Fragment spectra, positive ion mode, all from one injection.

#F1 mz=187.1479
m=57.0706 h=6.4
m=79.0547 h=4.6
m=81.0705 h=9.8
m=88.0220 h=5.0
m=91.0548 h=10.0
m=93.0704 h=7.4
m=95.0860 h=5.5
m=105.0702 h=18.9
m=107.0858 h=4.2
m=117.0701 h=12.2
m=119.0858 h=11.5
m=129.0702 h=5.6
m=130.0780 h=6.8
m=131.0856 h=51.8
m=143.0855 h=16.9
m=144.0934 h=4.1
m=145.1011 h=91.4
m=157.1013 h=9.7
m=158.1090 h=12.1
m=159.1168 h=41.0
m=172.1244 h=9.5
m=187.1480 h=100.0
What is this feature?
Ion formula C14H19+; adduct and structure open. Estimated probability 1.00. Collision energy 27.5.
Peak formulas, by exact mass: m/z 187.1480 precursor | m/z 172.1244 C13H16+• | m/z 159.1168 C12H15+ (C2H4 lost) | m/z 158.1090 C12H14+• | m/z 157.1013 C12H13+ (C2H6 lost) | m/z 145.1011 C11H13+ (C3H6 lost) | m/z 143.0855 C11H11+ (C3H8 lost) | m/z 131.0856 C10H11+ (C4H8 lost) | m/z 129.0702 C10H9+ (C4H10 lost) | m/z 119.0858 C9H11+ (C5H8 lost) | m/z 117.0701 C9H9+ (C5H10 lost) | m/z 107.0858 C8H11+ (C6H8 lost) | m/z 105.0702 C8H9+ (C6H10 lost) | m/z 95.0860 C7H11+ (C7H8 lost) | m/z 93.0704 C7H9+ (C7H10 lost) | m/z 91.0548 C7H7+ (C7H12 lost) | m/z 81.0705 C6H9+ (C8H10 lost) | m/z 79.0547 C6H7+ (C8H12 lost) | m/z 57.0706 C4H9+ (C10H10 lost)

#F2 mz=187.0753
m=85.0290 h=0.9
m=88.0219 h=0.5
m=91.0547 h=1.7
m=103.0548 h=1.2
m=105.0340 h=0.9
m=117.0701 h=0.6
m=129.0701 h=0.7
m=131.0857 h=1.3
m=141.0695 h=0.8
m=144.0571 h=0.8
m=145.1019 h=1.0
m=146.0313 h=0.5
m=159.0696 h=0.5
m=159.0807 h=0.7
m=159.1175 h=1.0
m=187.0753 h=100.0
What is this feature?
Ion formula C12H11O2+; adduct and structure open. Estimated probability 1.00. Collision energy 27.5.
Peak formulas, by exact mass: m/z 187.0753 precursor | m/z 159.0807 C11H11O+ (CO lost) | m/z 144.0571 C10H8O+• | m/z 141.0695 C11H9+ (CH2O2 lost) | m/z 131.0857 C10H11+ (C2O2 lost) | m/z 129.0701 C10H9+ (C2H2O2 lost) | m/z 117.0701 C9H9+ (C3H2O2 lost) | m/z 105.0340 C7H5O+ (C5H6O lost) | m/z 103.0548 C8H7+ (C4H4O2 lost) | m/z 91.0547 C7H7+ (C5H4O2 lost) | m/z 85.0290 C4H5O2+ (C8H6 lost)

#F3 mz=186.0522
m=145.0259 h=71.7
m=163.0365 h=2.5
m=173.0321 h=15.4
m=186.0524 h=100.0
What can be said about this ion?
Unassigned. Collision energy 27.5.

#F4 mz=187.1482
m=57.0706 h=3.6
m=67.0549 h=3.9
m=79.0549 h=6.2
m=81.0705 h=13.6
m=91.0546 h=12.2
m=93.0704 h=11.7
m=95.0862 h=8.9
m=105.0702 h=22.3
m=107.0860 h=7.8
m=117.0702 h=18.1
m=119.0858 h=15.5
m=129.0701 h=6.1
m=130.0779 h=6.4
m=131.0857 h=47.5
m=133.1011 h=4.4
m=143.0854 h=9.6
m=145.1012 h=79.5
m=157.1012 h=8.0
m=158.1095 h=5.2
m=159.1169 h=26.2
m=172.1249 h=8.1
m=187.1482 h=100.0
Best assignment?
Ion formula C14H19+; adduct and structure open. Estimated probability 1.00. Collision energy 27.5.
Peak formulas, by exact mass: m/z 187.1482 precursor | m/z 172.1249 C13H16+• | m/z 159.1169 C12H15+ (C2H4 lost) | m/z 157.1012 C12H13+ (C2H6 lost) | m/z 145.1012 C11H13+ (C3H6 lost) | m/z 143.0854 C11H11+ (C3H8 lost) | m/z 133.1011 C10H13+ (C4H6 lost) | m/z 131.0857 C10H11+ (C4H8 lost) | m/z 129.0701 C10H9+ (C4H10 lost) | m/z 119.0858 C9H11+ (C5H8 lost) | m/z 117.0702 C9H9+ (C5H10 lost) | m/z 107.0860 C8H11+ (C6H8 lost) | m/z 105.0702 C8H9+ (C6H10 lost) | m/z 95.0862 C7H11+ (C7H8 lost) | m/z 93.0704 C7H9+ (C7H10 lost) | m/z 91.0546 C7H7+ (C7H12 lost) | m/z 81.0705 C6H9+ (C8H10 lost) | m/z 79.0549 C6H7+ (C8H12 lost) | m/z 67.0549 C5H7+ (C9H12 lost) | m/z 57.0706 C4H9+ (C10H10 lost)

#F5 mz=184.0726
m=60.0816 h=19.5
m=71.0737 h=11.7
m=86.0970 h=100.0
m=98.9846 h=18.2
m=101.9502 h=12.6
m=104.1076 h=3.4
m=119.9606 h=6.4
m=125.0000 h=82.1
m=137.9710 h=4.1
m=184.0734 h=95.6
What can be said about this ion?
Level 2: Phosphocholine | C5H15NO4P | [M]+ | C[N+](C)(C)CCOP(=O)(O)O Regioisomers cannot be ruled out by MS2. Compound class: Organic nitrogen compounds / Organonitrogen compounds. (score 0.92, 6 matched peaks). Collision energy 27.5.
Peak formulas, by exact mass: m/z 184.0734 precursor | m/z 125.0000 C2H6O4P+ (C3H9N lost) | m/z 104.1076 C5H14NO+ choline | m/z 98.9846 H4O4P+ (C5H11N lost) | m/z 86.0970 C5H12N+ (H3PO4 lost) | m/z 60.0816 C3H10N+ protonated trimethylamine

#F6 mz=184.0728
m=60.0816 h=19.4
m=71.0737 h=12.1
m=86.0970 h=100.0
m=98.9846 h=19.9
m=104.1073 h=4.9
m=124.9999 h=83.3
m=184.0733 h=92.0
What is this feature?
C5H15NO4P, seen as [M]+. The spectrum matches Phosphocholine, C[N+](C)(C)CCOP(=O)(O)O (MSI level 2). Class: Organic nitrogen compounds / Organonitrogen compounds. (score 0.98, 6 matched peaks). Collision energy 27.5.
Peak formulas, by exact mass: m/z 184.0733 precursor | m/z 124.9999 C2H6O4P+ (C3H9N lost) | m/z 104.1073 C5H14NO+ choline | m/z 98.9846 H4O4P+ (C5H11N lost) | m/z 86.0970 C5H12N+ (H3PO4 lost) | m/z 60.0816 C3H10N+ protonated trimethylamine

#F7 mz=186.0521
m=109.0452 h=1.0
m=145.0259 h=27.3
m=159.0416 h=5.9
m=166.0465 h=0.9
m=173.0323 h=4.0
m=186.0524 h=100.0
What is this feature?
Unknown. Collision energy 27.5.

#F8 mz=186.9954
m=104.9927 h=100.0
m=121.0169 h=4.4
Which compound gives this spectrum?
No annotation. Collision energy 27.5.

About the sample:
Source given for the study: Scutellaria barbata
MS platform: Q Exactive
Project: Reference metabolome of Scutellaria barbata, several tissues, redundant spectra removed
